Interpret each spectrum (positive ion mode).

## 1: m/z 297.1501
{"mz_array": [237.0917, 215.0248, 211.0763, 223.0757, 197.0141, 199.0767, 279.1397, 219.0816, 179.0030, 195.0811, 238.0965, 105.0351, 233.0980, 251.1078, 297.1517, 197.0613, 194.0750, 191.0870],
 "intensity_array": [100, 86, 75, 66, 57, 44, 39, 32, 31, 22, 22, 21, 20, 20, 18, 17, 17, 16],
 "label": ["C16H13O2+ loss of C3H8O", "", "C14H11O2+ loss of C5H10O", "C15H11O2+ loss of C4H10O", "", "C13H11O2+ loss of C6H10O", "C19H19O2+ loss of H2O", "C16H11O+ loss of C3H10O2", "", "C14H11O+", "", "C7H5O+", "C17H13O+ loss of C2H8O2", "C17H15O2+ loss of C2H6O", "precursor", "C13H9O2+", "", "C15H11+"]}
Result: C19H21O3+; most likely C19H20O3 as [M+H]+. No structure assigned. Confidence 0.93. Retention 3.8 min.
Candidates, with the chance of each: acerogenin E, O=C1CCCCc2ccc(O)c(c2)-c2cc(ccc2O)CC1 as [M+H]+ (0.09); Oc1ccc2cc1-c1cc(ccc1O)CCC(O)CC(O)CC2 as [M+H-H2O]+ (0.04); not listed (0.87)

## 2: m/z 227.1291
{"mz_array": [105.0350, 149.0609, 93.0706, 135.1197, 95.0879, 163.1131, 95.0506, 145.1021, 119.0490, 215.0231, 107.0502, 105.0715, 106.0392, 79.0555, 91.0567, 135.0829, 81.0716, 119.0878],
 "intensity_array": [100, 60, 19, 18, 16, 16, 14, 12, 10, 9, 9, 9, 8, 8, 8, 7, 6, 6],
 "label": ["C7H5O+", "C9H9O2+ loss of C3H10O2", "C7H9+", "", "", "C11H15O+ loss of CH2O2 + H2O", "C6H7O+", "C11H13+ loss of CH6O4", "C8H7O+", "", "C7H7O+", "C8H9+", "", "C6H7+", "", "", "C6H9+", ""]}
Result: C12H19O4+; most likely C12H18O4 as [M+H]+. No structure assigned. Confidence 0.93. Retention 4.2 min.

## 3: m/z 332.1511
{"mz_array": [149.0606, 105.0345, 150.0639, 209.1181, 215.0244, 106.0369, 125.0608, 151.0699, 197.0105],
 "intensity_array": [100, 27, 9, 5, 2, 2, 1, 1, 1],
 "label": ["C9H9O2+", "C7H5O+ benzoyl", "", "C12H17O3+", "", "", "", "", ""]}
Result: Best structure, with high confidence: Diethylene glycol dibenzoate, O=C(OCCOCCOC(=O)c1ccccc1)c1ccccc1 (C18H18O5, [M+NH4]+). Confidence 0.97. Retention 4.3 min.
Candidates for C18H18O5 [M+NH4]+, with the chance of each: Diethylene glycol dibenzoate, O=C(OCCOCCOC(=O)c1ccccc1)c1ccccc1 (0.97); not listed (0.03)

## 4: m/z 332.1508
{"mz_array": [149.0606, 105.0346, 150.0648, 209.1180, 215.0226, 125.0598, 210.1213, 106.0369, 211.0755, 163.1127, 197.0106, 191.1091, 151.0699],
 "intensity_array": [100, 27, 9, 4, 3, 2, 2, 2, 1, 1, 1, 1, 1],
 "label": ["C9H9O2+", "C7H5O+ benzoyl", "", "C12H17O3+", "", "", "", "", "", "", "", "", ""]}
Result: Best structure, with high confidence: Diethylene glycol dibenzoate, O=C(OCCOCCOC(=O)c1ccccc1)c1ccccc1 (C18H18O5, [M+NH4]+). Likely class: Benzene and substituted derivatives. Confidence 0.97. Retention 4.3 min.
Candidates for C18H18O5 [M+NH4]+, with the chance of each: Diethylene glycol dibenzoate, O=C(OCCOCCOC(=O)c1ccccc1)c1ccccc1 (0.97); not listed (0.03)

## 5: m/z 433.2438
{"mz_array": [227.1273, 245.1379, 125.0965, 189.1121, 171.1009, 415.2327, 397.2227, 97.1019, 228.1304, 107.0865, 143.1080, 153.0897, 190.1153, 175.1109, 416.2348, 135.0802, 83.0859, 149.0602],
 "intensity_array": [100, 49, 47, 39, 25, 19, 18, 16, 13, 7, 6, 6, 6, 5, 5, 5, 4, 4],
 "label": ["C12H19O4+", "C12H21O5+", "C8H13O+", "C9H17O4+", "C9H15O3+", "C21H35O8+ loss of H2O", "C21H33O7+ loss of 2 H2O", "C7H13+", "", "C8H11+", "C8H15O2+", "C9H13O2+", "", "C12H15O+", "", "C9H11O+", "C6H11+", "C9H9O2+"]}
Result: Ion formula probably C21H37O9+. Retention 4.9 min.

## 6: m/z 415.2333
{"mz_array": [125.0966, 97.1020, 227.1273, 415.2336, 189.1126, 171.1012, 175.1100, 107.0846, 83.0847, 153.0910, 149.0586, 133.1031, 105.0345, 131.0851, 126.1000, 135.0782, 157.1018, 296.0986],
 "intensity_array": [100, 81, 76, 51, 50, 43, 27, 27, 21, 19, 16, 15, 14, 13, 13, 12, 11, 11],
 "label": ["C8H13O+", "C7H13+", "C12H19O4+", "precursor", "C9H17O4+", "C9H15O3+", "C12H15O+", "C8H11+", "C6H11+", "C9H13O2+", "C9H9O2+", "C10H13+", "C7H5O+", "C10H11+", "", "", "C12H13+", ""]}
Result: Composition C21H35O8+; not identified further. Confidence 0.96. Retention 4.9 min.

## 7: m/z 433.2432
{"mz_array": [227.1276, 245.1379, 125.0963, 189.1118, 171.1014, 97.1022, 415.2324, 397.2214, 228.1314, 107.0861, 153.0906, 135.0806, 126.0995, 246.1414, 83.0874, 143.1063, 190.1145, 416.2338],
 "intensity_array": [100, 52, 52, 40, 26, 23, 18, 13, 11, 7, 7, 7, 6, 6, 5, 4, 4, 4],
 "label": ["C12H19O4+", "C12H21O5+", "C8H13O+", "C9H17O4+", "C9H15O3+", "C7H13+", "C21H35O8+ loss of H2O", "C21H33O7+ loss of 2 H2O", "", "C8H11+", "C9H13O2+", "C9H11O+", "", "", "C6H11+", "", "", ""]}
Result: Ion formula probably C21H37O9+. Retention 4.9 min.

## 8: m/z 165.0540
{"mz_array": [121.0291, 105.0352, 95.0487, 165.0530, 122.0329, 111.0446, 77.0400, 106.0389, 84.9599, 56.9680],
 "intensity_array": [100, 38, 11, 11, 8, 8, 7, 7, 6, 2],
 "label": ["C7H5O2+ loss of C2H4O", "C7H5O+ loss of C2H4O2", "C6H7O+ loss of C3H2O2", "precursor", "", "C6H7O2+ loss of C3H2O", "C6H5+ loss of C3H4O3", "", "", ""]}
Result: Composition C9H9O3+; not identified further. Confidence 0.99. Retention 5.1 min.

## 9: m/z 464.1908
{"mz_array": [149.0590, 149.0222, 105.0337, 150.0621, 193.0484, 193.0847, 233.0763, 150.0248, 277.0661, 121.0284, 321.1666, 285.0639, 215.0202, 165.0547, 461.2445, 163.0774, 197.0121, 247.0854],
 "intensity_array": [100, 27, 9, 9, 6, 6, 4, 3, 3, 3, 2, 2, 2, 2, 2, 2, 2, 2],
 "label": ["C9H9O2+", "C8H5O3+", "C7H5O+", "", "C10H9O4+", "C11H13O3+", "", "", "", "", "", "", "", "", "", "", "", ""]}
Result: C23H30NO9+; most likely C23H26O9 as [M+NH4]+. No structure assigned. Likely class: Benzene and substituted derivatives. Confidence 0.95. Retention 5.2 min.
Candidates for C23H26O9 [M+NH4]+, with the chance of each: O=C(OCCOCCOC(=O)c1ccccc1C(=O)OCCOCCO)c1ccccc1 (in silico) (0.08); O=C(OCCOCCOCCOCCOC(=O)c1ccccc1C(=O)O)c1ccccc1 (in silico) (0.08); not listed (0.84)

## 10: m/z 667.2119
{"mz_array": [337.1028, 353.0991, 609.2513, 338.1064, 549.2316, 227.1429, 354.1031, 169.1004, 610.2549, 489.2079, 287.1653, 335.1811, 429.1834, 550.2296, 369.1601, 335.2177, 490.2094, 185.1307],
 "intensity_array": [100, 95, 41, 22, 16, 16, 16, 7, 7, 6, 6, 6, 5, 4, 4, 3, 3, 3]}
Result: No annotation. Retention 5.3 min.

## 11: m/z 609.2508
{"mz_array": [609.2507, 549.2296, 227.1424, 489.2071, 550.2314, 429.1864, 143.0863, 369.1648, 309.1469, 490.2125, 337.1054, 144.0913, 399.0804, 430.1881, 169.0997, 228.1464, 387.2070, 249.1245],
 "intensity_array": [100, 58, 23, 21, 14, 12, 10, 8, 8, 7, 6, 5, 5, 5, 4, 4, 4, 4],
 "label": ["precursor", "C26H38NaO11+ loss of C2H4O2", "", "", "", "C22H30NaO7+", "C11H11+", "C20H26NaO5+", "", "", "", "", "", "", "", "", "", "C16H18NaO+"]}
Result: C28H42NaO13+; most likely C28H42O13 as [M+Na]+. No structure assigned. Confidence 0.95. Retention 5.3 min.

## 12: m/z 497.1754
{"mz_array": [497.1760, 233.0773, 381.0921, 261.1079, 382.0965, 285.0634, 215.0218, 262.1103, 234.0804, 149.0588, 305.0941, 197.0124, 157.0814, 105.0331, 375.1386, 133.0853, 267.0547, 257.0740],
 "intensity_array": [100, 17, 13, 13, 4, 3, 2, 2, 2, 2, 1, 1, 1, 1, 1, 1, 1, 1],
 "label": ["precursor", "C11H14NaO4+", "C19H18NaO7+", "C13H18NaO4+", "", "C12H13O8+", "", "", "", "", "", "", "", "", "C18H24NaO7+", "C6H13O3+", "", ""]}
Result: C25H30NaO9+; most likely C25H30O9 as [M+Na]+. No structure assigned. Confidence 0.93. Retention 5.7 min.

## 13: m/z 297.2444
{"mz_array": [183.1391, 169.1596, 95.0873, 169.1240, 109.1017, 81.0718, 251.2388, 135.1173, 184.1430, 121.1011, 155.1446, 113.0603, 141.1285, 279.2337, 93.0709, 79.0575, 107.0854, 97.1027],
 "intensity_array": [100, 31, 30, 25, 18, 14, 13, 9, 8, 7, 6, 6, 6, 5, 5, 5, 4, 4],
 "label": ["C11H19O2+", "C11H21O+", "C7H11+", "C10H17O2+", "C8H13+", "C6H9+", "C17H31O+ loss of CH2O2", "C10H15+", "", "C9H13+", "C10H19O+", "C6H9O2+", "C9H17O+", "C18H31O2+ loss of H2O", "C7H9+", "", "C8H11+", "C7H13+"]}
Result: Composition C18H33O3+; not identified further. Confidence 0.99. Retention 7.1 min.

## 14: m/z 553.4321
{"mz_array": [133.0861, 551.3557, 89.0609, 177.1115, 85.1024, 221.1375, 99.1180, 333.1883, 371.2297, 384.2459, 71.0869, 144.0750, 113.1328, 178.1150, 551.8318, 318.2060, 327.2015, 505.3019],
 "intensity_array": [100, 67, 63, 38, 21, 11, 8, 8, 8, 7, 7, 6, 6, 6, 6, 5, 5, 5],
 "label": ["C6H13O3+", "", "C4H9O2+", "C8H17O4+", "C6H13+", "C10H21O5+", "C7H15+", "", "C16H35O9+", "", "C5H11+", "", "C8H17+", "", "", "", "C14H31O8+", ""]}
Result: C29H61O9+; most likely C29H60O9 as [M+H]+. No structure assigned. Confidence 0.94. Retention 7.3 min.
Candidates for C29H60O9 [M+H]+, with the chance of each: CCCCCCCCCCCCCOCCOCCOCCOCCOCCOCCOCCOCCO (0.24); not listed (0.76)

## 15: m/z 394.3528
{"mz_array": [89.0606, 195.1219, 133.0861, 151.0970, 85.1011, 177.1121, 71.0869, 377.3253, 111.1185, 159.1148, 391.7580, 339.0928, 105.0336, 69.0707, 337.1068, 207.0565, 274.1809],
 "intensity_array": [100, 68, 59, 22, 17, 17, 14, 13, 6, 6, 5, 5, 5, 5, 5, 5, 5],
 "label": ["", "C8H19O5+", "", "C6H15O4+", "C6H13+", "", "C5H11+", "C21H45O5+ loss of NH3", "C8H15+", "", "", "", "", "C5H9+", "", "", ""]}
Result: C21H48NO5+; most likely C21H44O5 as [M+NH4]+. No structure assigned. Confidence 0.95. Retention 7.6 min.
Candidates for C21H44O5 [M+NH4]+, with the chance of each: 2-[2-[2-(2-tridecoxyethoxy)ethoxy]ethoxy]ethanol, CCCCCCCCCCCCCOCCOCCOCCOCCO (0.13); 2-[2-[2-(2-tridecan-7-yloxyethoxy)ethoxy]ethoxy]ethanol, CCCCCCC(CCCCCC)OCCOCCOCCOCCO (0.06); CCCCCCCCCCCC(C)OCCOCCOCCOCCO (in silico) (0.04); not listed (0.77)

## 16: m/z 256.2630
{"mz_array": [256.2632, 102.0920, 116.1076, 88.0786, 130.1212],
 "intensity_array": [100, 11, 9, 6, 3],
 "label": ["precursor", "C5H12NO+", "C6H14NO+", "", "C7H16NO+"]}
Result: C16H34NO+; most likely C16H33NO as [M+H]+. No structure assigned. Confidence 0.99. Retention 7.8 min.
Candidates for C16H33NO [M+H]+, with the chance of each: Palmitamide, CCCCCCCCCCCCCCCC(N)=O (0.10); N-ethyltetradecanamide, CCCCCCCCCCCCCC(=O)NCC (0.05); N-methylpentadecanamide, CCCCCCCCCCCCCCC(=O)NC (0.05); not listed (0.80)

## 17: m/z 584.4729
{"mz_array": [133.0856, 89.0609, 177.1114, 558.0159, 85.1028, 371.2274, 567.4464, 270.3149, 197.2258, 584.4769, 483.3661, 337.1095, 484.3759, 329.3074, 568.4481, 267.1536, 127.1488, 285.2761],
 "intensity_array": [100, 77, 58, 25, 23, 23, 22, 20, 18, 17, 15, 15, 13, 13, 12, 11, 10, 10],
 "label": ["C6H13O3+", "C4H9O2+", "C8H17O4+", "", "C6H13+", "C16H35O9+", "C30H63O9+ loss of NH3", "C18H40N+", "C14H29+", "precursor", "", "", "", "", "C29H62NO9+ loss of CH4", "", "C9H19+", "C18H37O2+"]}
Result: Composition C30H66NO9+; not identified further. Confidence 0.99. Retention 7.9 min.

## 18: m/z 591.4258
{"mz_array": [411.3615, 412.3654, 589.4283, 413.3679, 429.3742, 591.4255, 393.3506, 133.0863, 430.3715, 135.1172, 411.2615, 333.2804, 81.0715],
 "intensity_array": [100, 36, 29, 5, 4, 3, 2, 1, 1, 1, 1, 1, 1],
 "label": ["C29H47O+", "", "", "", "C29H49O2+", "precursor", "", "", "", "", "", "", ""]}
Result: C35H59O7+; most likely C35H58O7 as [M+H]+. No structure assigned. Confidence 0.95. Retention 8.0 min.
Candidates for C35H58O7 [M+H]+, with the chance of each: CCC(CCC(C)C1CCC2C3C(=O)C=C4CC(OC5OC(CO)C(O)C(O)C5O)CCC4(C)C3CCC12C)C(C)C (0.47); not listed (0.53)

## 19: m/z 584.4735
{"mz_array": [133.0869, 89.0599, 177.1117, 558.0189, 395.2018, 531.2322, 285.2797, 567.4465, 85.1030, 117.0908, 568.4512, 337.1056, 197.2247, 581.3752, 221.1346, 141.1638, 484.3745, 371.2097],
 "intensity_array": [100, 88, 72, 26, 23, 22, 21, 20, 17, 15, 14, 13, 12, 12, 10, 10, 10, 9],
 "label": ["C6H13O3+", "C4H9O2+", "C8H17O4+", "", "", "", "C18H37O2+", "C30H63O9+ loss of NH3", "C6H13+", "C6H13O2+", "", "", "C14H29+", "", "C17H17+", "C10H21+", "", ""]}
Result: C30H66NO9+; most likely C30H62O9 as [M+NH4]+. No structure assigned. Confidence 0.96. Retention 8.1 min.
Candidates for C30H62O9 [M+NH4]+, with the chance of each: CCCCCCCCCCCCCCOCCOCCOCCOCCOCCOCCOCCOCCO (0.49); not listed (0.51)

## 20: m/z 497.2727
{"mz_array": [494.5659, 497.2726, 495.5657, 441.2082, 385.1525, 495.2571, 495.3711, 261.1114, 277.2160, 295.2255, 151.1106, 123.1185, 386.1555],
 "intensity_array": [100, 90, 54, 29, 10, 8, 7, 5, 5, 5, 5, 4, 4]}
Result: No annotation. Retention 8.2 min.

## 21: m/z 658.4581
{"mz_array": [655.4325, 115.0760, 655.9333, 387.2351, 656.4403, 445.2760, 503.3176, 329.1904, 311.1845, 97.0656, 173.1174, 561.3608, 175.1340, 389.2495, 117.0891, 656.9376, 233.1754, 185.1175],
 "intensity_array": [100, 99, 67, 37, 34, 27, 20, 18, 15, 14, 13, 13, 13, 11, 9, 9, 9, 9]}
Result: No confident match or formula. Retention 9.0 min.

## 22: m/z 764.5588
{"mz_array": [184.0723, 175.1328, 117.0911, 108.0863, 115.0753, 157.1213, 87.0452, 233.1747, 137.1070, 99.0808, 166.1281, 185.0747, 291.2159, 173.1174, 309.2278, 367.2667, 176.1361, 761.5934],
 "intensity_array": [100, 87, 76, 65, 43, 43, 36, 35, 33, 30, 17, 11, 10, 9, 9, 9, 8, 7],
 "label": ["C5H15NO4P+", "C9H19O3+", "C6H13O2+", "", "C6H11O2+", "C9H17O2+", "C4H7O2+", "C12H25O4+", "", "C6H11O+", "", "", "", "C9H17O3+", "", "", "", ""]}
Result: Level 3: PC O-36:6 | C44H78NO7P | [M+H]+. Sum composition; the individual chains are not resolved. Retention 9.6 min.

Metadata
Sample origin: Homo sapiens
Acquired on: maXis
Preparation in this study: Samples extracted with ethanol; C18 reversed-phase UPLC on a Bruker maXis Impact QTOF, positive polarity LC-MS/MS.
Clinical group: healthy late preterm infant
Method: C18 RP-UPLC maXis Impact positive mode
Material: oral cavity swab
Tags: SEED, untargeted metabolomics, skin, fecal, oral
